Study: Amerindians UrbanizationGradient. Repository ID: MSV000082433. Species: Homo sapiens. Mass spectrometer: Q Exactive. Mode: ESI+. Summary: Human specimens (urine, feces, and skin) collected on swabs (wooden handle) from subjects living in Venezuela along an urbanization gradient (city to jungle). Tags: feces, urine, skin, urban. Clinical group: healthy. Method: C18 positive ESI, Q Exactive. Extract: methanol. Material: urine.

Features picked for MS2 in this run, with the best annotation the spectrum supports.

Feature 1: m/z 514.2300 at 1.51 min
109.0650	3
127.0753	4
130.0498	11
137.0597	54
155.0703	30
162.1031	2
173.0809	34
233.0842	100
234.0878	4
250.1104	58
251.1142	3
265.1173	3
Unknown.

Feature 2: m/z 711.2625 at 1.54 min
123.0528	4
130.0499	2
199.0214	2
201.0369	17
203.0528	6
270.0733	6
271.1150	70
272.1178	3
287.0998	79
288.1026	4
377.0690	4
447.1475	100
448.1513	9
No annotation.

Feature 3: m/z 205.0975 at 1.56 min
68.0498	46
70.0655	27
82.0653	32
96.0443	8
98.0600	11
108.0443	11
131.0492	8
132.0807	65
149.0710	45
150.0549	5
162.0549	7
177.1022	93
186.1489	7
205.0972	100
The ion is C11H13N2O2+.
Peaks: 68.0498 C4H6N+; 70.0655 C4H8N+; 82.0653 C5H8N+; 96.0443 C5H6NO+; 98.0600 C5H8NO+; 108.0443 C6H6NO+ (loss of C5H7NO); 131.0492 C9H7O+ (loss of C2H6N2O); 132.0807 C9H10N+ (loss of C2H3NO2); 149.0710 C8H9N2O+ (loss of C3H4O); 150.0549 C8H8NO2+ (loss of C3H5N); 162.0549 C9H8NO2+ (loss of C2H5N); 177.1022 C10H13N2O+ (loss of CO); 205.0972 C11H13N2O2+ precursor

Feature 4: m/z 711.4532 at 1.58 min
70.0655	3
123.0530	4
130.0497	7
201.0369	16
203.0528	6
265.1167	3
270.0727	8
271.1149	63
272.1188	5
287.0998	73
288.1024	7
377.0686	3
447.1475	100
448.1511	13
Unassigned.

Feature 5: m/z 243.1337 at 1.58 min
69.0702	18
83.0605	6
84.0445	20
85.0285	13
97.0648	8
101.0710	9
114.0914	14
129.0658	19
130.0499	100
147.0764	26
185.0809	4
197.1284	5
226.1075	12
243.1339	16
Likely formula C11H18N2O4 ([M+H]+, ion C11H19N2O4+). Likely class: Carboxylic acids and derivatives.
Peaks: 69.0702 C5H9+; 83.0605 C4H7N2+; 84.0445 C4H6NO+; 85.0285 C4H5O2+; 97.0648 C6H9O+; 101.0710 C4H9N2O+; 114.0914 C6H12NO+; 129.0658 C5H9N2O2+; 130.0499 C5H8NO3+; 147.0764 C5H11N2O3+ (loss of C6H8O); 185.0809 C9H13O4+ (loss of C2H6N2); 197.1284 C10H17N2O2+ (loss of CH2O2); 226.1075 C11H16NO4+ (loss of NH3); 243.1339 C11H19N2O4+ precursor

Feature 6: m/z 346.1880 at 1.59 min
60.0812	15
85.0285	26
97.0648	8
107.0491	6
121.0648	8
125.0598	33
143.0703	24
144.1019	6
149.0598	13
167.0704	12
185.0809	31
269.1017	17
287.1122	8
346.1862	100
Likely formula C16H27NO7 ([M+H]+, ion C16H28NO7+). Likely class: Fatty Acyls.
Peaks: 60.0812 C3H10N+; 85.0285 C4H5O2+; 97.0648 C6H9O+; 107.0491 C7H7O+; 121.0648 C8H9O+; 125.0598 C7H9O2+; 143.0703 C7H11O3+; 144.1019 C7H14NO2+; 149.0598 C9H9O2+; 167.0704 C9H11O3+; 185.0809 C9H13O4+; 269.1017 C13H17O6+ (loss of C3H11NO); 287.1122 C13H19O7+ (loss of C3H9N); 346.1862 C16H28NO7+ precursor

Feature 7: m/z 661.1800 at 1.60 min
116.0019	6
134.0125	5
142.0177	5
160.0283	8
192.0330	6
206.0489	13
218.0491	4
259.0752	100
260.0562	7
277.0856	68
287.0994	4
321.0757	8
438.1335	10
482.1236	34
Unassigned.

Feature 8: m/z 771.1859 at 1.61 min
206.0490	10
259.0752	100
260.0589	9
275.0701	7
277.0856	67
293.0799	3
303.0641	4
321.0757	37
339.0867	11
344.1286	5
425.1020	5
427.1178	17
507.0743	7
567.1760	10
No annotation.

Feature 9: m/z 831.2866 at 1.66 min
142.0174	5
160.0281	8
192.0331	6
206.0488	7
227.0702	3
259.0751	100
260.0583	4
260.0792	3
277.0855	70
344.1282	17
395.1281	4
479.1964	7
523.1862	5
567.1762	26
Not annotated.

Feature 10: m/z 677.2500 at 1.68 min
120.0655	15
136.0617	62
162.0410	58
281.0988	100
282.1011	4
Unknown.

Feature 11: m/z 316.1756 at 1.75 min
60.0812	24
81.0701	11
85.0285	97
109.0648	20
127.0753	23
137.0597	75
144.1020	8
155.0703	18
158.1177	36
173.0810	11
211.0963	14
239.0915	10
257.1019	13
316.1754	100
CAR 8:2;O2, C15H25NO6, [M+H]+; acylcarnitine by its class-specific fragments.
Peaks: 60.0812 C3H10N+; 81.0701 C6H9+; 85.0285 C4H5O2+; 109.0648 C7H9O+; 127.0753 C7H11O2+; 137.0597 C8H9O2+; 144.1020 C7H14NO2+; 155.0703 C8H11O3+; 158.1177 C8H16NO2+; 173.0810 C8H13O4+; 211.0963 C11H15O4+; 239.0915 C12H15O5+ (loss of C3H11NO); 257.1019 C12H17O6+ (loss of C3H9N); 316.1754 C15H26NO6+ precursor

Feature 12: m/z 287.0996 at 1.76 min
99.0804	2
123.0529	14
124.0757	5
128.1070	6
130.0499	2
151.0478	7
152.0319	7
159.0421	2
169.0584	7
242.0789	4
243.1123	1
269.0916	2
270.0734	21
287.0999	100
[M+Na]+ of C13H16N2O4: Phenylacetylglutamine, NC(=O)CCC(NC(=O)Cc1ccccc1)C(=O)O. Likely class: Carboxylic acids and derivatives.
Candidates for C13H16N2O4 [M+Na]+, with the chance of each: Phenylacetylglutamine, NC(=O)CCC(NC(=O)Cc1ccccc1)C(=O)O, p=0.92; something else, p=0.08
Peaks: 99.0804 C6H11O+; 123.0529 C4H8N2NaO+; 124.0757 C7H10NO+; 128.1070 C7H14NO+; 130.0499 C5H8NO3+ (piece *C(CCC(N)=O)C(=O)O); 151.0478 C5H8N2NaO2+; 152.0319 C5H7NNaO3+; 159.0421 C8H8NaO2+; 169.0584 C5H10N2NaO3+; 242.0789 C12H13NNaO3+ (loss of CH3NO); 270.0734 C13H13NNaO4+ (loss of NH3); 287.0999 C13H16N2NaO4+ precursor

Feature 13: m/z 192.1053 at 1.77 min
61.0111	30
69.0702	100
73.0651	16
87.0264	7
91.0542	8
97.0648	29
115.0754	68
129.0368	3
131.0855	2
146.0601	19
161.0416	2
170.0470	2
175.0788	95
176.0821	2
The ion is C8H18NO2S+.
Peaks: 61.0111 C2H5S+; 69.0702 C5H9+; 73.0651 C4H9O+; 87.0264 C4H7S+; 91.0542 C7H7+; 97.0648 C6H9O+ (loss of C2H9NOS); 115.0754 C6H11O2+ (loss of C2H7NS); 175.0788 C8H15O2S+ (loss of NH3)

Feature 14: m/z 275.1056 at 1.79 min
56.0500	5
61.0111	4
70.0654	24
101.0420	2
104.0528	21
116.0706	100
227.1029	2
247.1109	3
Likely formula C11H18N2O4S ([M+H]+, ion C11H19N2O4S+). Likely class: Carboxylic acids and derivatives.
Candidates for C11H18N2O4S [M+H]+, with the chance of each: CSCCC(NC=O)C(=O)N1CCCC1C(=O)O (in silico), p=0.23; something else, p=0.77
Peaks: 56.0500 C3H6N+; 70.0654 C4H8N+; 104.0528 C4H10NS+; 116.0706 C5H10NO2+

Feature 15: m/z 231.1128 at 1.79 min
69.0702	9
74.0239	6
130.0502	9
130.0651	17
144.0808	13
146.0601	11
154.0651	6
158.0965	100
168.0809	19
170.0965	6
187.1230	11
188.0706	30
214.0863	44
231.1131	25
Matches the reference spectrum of Tetrahydroharman-3-carboxylic acid. Formula C13H14N2O2, ion [M+H]+, structure CC1NC(C(=O)O)Cc2c1[nH]c1ccccc21. Compound class: Harmala alkaloids.
Peaks: 74.0239 C2H4NO2+; 130.0651 C9H8N+ indolylmethyl (quinolinium); 144.0808 C10H10N+ (loss of C3H5NO2); 146.0601 C9H8NO+ (loss of C4H7NO); 154.0651 C11H8N+ (loss of C2H7NO2); 158.0965 C11H12N+ (loss of C2H3NO2); 168.0809 C12H10N+ (loss of CH5NO2); 170.0965 C12H12N+ (loss of CH3NO2); 187.1230 C12H15N2+ (loss of CO2); 188.0706 C11H10NO2+ (loss of C2H5N); 214.0863 C13H12NO2+ (loss of NH3); 231.1131 C13H15N2O2+ precursor

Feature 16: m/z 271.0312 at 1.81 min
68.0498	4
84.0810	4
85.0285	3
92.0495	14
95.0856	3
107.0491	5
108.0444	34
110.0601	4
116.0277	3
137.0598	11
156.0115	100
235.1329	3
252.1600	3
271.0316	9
C9H10N4O2S2, [M+H]+: sulfamethizole or an isomer (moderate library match). Cc1nnc(NS(=O)(=O)c2ccc(N)cc2)s1. Class: Benzenoids / Benzene and substituted derivatives.
Peaks: 92.0495 C6H6N+; 108.0444 C6H6NO+; 110.0601 C6H8NO+; 116.0277 C3H6N3S+; 156.0115 C6H6NO2S+; 271.0316 C9H11N4O2S2+ precursor

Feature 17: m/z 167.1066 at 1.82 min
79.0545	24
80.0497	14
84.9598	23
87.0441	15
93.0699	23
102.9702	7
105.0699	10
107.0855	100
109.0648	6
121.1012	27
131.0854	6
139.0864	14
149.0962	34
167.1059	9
The ion is C10H15O2+.
Peaks: 79.0545 C6H7+ (loss of C4H8O2); 87.0441 C4H7O2+ (loss of C6H8); 93.0699 C7H9+ (loss of C3H6O2); 105.0699 C8H9+ (loss of C2H6O2); 107.0855 C8H11+ (loss of C2H4O2); 109.0648 C7H9O+ (loss of C3H6O); 121.1012 C9H13+ (loss of CH2O2); 131.0854 C10H11+ (loss of 2 H2O); 149.0962 C10H13O+ (loss of H2O); 167.1059 C10H15O2+ precursor

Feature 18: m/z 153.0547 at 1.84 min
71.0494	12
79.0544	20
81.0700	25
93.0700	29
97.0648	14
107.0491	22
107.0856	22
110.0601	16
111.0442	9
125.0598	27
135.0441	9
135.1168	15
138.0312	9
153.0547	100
The ion is C8H9O3+.
Peaks: 71.0494 C4H7O+ (loss of C4H2O2); 79.0544 C6H7+ (loss of C2H2O3); 81.0700 C6H9+ (loss of C2O3); 97.0648 C6H9O+ (loss of C2O2); 107.0491 C7H7O+ (loss of CH2O2); 111.0442 C6H7O2+ (loss of C2H2O); 125.0598 C7H9O2+ (loss of CO); 135.0441 C8H7O2+ (loss of H2O); 138.0312 C7H6O3+•; 153.0547 C8H9O3+ precursor

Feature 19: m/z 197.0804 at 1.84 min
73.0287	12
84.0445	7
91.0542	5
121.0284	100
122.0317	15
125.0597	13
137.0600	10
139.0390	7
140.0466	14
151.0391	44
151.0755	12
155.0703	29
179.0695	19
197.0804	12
The ion is C10H13O4+.
Peaks: 73.0287 C3H5O2+; 91.0542 C7H7+; 121.0284 C7H5O2+ (loss of C3H8O2); 125.0597 C7H9O2+ (loss of C3H4O2); 137.0600 C8H9O2+ (loss of C2H4O2); 139.0390 C7H7O3+ (loss of C3H6O); 140.0466 C7H8O3+•; 151.0391 C8H7O3+ (loss of C2H6O); 151.0755 C9H11O2+ (loss of CH2O2); 155.0703 C8H11O3+ (loss of C2H2O); 179.0695 C10H11O3+ (loss of H2O); 197.0804 C10H13O4+ precursor

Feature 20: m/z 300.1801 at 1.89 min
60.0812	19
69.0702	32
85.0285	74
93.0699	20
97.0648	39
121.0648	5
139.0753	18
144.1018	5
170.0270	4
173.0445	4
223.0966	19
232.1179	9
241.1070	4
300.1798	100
[M+H]+ of CAR 8:2;O, C15H25NO5 (rule-based lipid annotation).
Peaks: 60.0812 C3H10N+; 69.0702 C5H9+; 85.0285 C4H5O2+; 93.0699 C7H9+; 97.0648 C6H9O+; 121.0648 C8H9O+; 139.0753 C8H11O2+; 144.1018 C7H14NO2+; 173.0445 C7H9O5+; 223.0966 C12H15O4+ (loss of C3H11NO); 232.1179 C10H18NO5+ (loss of C5H8); 241.1070 C12H17O5+ (loss of C3H9N); 300.1798 C15H26NO5+ precursor

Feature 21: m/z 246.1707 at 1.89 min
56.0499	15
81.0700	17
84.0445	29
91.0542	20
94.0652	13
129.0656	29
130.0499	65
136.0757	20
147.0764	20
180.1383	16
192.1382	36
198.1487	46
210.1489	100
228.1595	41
The ion is C12H24NO4+.
Peaks: 56.0499 C3H6N+; 81.0700 C6H9+; 84.0445 C4H6NO+; 91.0542 C7H7+; 94.0652 C6H8N+; 130.0499 C5H8NO3+; 180.1383 C11H18NO+ (loss of CH6O3); 192.1382 C12H18NO+ (loss of 3 H2O); 198.1487 C11H20NO2+ (loss of CH4O2); 210.1489 C12H20NO2+ (loss of 2 H2O); 228.1595 C12H22NO3+ (loss of H2O)

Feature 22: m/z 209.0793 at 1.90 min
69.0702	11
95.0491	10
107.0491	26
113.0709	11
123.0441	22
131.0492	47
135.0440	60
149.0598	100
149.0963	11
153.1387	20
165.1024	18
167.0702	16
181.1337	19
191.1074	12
The ion is C11H13O4+.
Peaks: 69.0702 C5H9+; 95.0491 C6H7O+; 107.0491 C7H7O+; 123.0441 C7H7O2+ (loss of C4H6O2); 131.0492 C9H7O+ (loss of C2H6O3); 135.0440 C8H7O2+ (loss of C3H6O2); 149.0598 C9H9O2+ (loss of C2H4O2); 167.0702 C9H11O3+ (loss of C2H2O)

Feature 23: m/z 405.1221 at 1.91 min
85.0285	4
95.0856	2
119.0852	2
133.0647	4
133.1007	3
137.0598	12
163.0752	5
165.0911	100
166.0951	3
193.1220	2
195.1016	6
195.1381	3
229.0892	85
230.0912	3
Unknown.

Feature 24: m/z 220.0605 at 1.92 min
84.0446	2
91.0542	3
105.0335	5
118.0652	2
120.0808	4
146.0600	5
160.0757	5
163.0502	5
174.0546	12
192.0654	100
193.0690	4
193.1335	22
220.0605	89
Likely formula C11H9NO4 ([M+H]+, ion C11H10NO4+). Likely class: Quinolines and derivatives.
Candidates for C11H9NO4 [M+H]+, with the chance of each: 4-hydroxy-8-methoxyquinoline-2-carboxylic acid, COc1cccc2c(O)cc(C(=O)O)nc12, p=0.21; 3-hydroxy-1-methyl-4-oxoquinoline-2-carboxylic acid, Cn1c(C(=O)O)c(O)c(=O)c2ccccc21, p=0.03; something else, p=0.76
Peaks: 105.0335 C7H5O+; 120.0808 C8H10N+ (loss of C3O4); 146.0600 C9H8NO+ (loss of C2H2O3); 174.0546 C10H8NO2+ (loss of CH2O2); 192.0654 C10H10NO3+ (loss of CO); 220.0605 C11H10NO4+ precursor

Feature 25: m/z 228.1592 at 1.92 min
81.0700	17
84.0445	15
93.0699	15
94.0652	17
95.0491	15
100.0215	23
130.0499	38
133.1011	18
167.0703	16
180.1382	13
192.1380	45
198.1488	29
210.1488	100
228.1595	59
The ion is C12H22NO3+.
Peaks: 81.0700 C6H9+; 84.0445 C4H6NO+; 93.0699 C7H9+; 94.0652 C6H8N+; 95.0491 C6H7O+; 130.0499 C5H8NO3+ (loss of C7H14); 133.1011 C10H13+ (loss of C2H9NO3); 180.1382 C11H18NO+ (loss of CH4O2); 192.1380 C12H18NO+ (loss of 2 H2O); 198.1488 C11H20NO2+ (loss of CH2O); 210.1488 C12H20NO2+ (loss of H2O); 228.1595 C12H22NO3+ precursor

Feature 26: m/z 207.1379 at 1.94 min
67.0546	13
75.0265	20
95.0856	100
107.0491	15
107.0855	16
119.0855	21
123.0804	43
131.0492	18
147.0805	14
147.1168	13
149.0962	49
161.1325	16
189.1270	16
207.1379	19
The ion is C13H19O2+.
Candidates for C13H18O2 [M+H]+, with the chance of each: 4-Oxo-b-ionone, CC(=O)C=CC1=C(C)C(=O)CCC1(C)C, p=0.08; 3,5,5-trimethyl-4-[(E)-3-oxobut-1-enyl]cyclohex-2-en-1-one, CC(=O)C=CC1C(C)=CC(=O)CC1(C)C, p=0.05; something else, p=0.87
Peaks: 67.0546 C5H7+; 95.0856 C7H11+; 107.0491 C7H7O+; 107.0855 C8H11+; 119.0855 C9H11+ (loss of C4H8O2); 123.0804 C8H11O+ (loss of C5H8O); 147.0805 C10H11O+ (loss of C3H8O); 147.1168 C11H15+ (loss of C2H4O2); 149.0962 C10H13O+ (loss of C3H6O); 161.1325 C12H17+ (loss of CH2O2); 189.1270 C13H17O+ (loss of H2O); 207.1379 C13H19O2+ precursor

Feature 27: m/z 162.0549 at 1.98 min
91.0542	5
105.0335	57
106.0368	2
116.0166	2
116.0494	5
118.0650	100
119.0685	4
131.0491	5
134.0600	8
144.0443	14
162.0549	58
The ion is C9H8NO2+.
Peaks: 91.0542 C7H7+ (loss of C2HNO2); 105.0335 C7H5O+ (loss of C2H3NO); 116.0494 C8H6N+ (loss of CH2O2); 118.0650 C8H8N+ (loss of CO2); 134.0600 C8H8NO+ (loss of CO); 144.0443 C9H6NO+ (loss of H2O); 162.0549 C9H8NO2+ precursor

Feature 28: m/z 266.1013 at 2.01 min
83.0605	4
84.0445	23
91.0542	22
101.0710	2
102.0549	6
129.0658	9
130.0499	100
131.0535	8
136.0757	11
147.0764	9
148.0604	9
Tentative: N-Phenylacetylglutamic acid (C13H15NO5, [M+H]+), C(=O)(O)C(CCC(=O)O)NC(=O)Cc1ccccc1, or a close isomer. Belongs to Organic acids and derivatives > Carboxylic acids and derivatives.
Peaks: 84.0445 C4H6NO+; 91.0542 C7H7+; 102.0549 C4H8NO2+; 130.0499 C5H8NO3+; 148.0604 C5H10NO4+

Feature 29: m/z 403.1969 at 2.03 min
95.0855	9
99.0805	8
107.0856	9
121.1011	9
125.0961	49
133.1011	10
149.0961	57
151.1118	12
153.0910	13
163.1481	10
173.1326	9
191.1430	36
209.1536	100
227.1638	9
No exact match. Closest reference: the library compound, CC(=O)CCC1=C(C)C(OC2OC(CO)C(O)C(O)C2O)C(O)CC1(C)C ([M+H]+ 389.2170), shifted by +13.9793 (+O -H2). That gives C19H30O9 ([M+H]+). Most simply CH2 oxidized to a carbonyl, position undetermined. The link is tentative.
Peaks: 95.0855 C7H11+; 99.0805 C6H11O+; 107.0856 C8H11+; 121.1011 C9H13+; 125.0961 C8H13O+; 133.1011 C10H13+; 149.0961 C10H13O+; 151.1118 C10H15O+; 153.0910 C9H13O2+; 163.1481 C12H19+; 173.1326 C13H17+; 191.1430 C13H19O+; 209.1536 C13H21O2+; 227.1638 C13H23O3+

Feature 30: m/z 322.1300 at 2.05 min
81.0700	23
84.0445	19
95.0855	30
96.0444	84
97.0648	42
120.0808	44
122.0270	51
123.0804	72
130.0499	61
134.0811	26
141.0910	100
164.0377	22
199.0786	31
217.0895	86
Likely formula C13H23NO6S ([M+H]+, ion C13H24NO6S+). Likely class: Carboxylic acids and derivatives.
Peaks: 81.0700 C6H9+; 84.0445 C4H6NO+; 95.0855 C7H11+; 96.0444 C5H6NO+; 97.0648 C6H9O+; 120.0808 C8H10N+; 122.0270 C3H8NO2S+; 123.0804 C8H11O+; 130.0499 C5H8NO3+; 134.0811 C5H12NO3+; 141.0910 C8H13O2+; 164.0377 C5H10NO3S+; 199.0786 C10H15O2S+; 217.0895 C10H17O3S+

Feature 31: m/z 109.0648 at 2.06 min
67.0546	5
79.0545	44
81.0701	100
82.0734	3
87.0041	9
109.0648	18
The ion is C7H9O+. May be an in-source fragment.
Peaks: 67.0546 C5H7+ (loss of C2H2O); 79.0545 C6H7+ (loss of CH2O); 81.0701 C6H9+ (loss of CO); 109.0648 C7H9O+ precursor

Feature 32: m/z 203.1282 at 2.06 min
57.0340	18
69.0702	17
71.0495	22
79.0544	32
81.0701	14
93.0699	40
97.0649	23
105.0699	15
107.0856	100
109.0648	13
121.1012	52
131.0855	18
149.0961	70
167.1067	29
Likely formula C10H18O4 ([M+H]+, ion C10H19O4+).
Peaks: 57.0340 C3H5O+; 69.0702 C5H9+; 71.0495 C4H7O+; 79.0544 C6H7+; 81.0701 C6H9+; 93.0699 C7H9+; 97.0649 C6H9O+; 105.0699 C8H9+ (loss of C2H10O4); 107.0856 C8H11+ (loss of C2H8O4); 109.0648 C7H9O+ (loss of C3H10O3); 121.1012 C9H13+ (loss of CH6O4); 131.0855 C10H11+ (loss of H8O4); 149.0961 C10H13O+ (loss of 3 H2O); 167.1067 C10H15O2+ (loss of 2 H2O)

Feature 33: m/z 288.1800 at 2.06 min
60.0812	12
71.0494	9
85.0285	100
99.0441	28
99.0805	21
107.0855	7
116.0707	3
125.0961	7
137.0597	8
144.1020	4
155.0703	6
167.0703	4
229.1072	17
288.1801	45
Lipid: CAR 7:1;O (C14H25NO5, [M+H]+).
Peaks: 60.0812 C3H10N+; 71.0494 C4H7O+; 85.0285 C4H5O2+; 99.0441 C5H7O2+; 99.0805 C6H11O+; 107.0855 C8H11+; 125.0961 C8H13O+; 137.0597 C8H9O2+; 144.1020 C7H14NO2+; 155.0703 C8H11O3+; 229.1072 C11H17O5+ (loss of C3H9N); 288.1801 C14H26NO5+ precursor
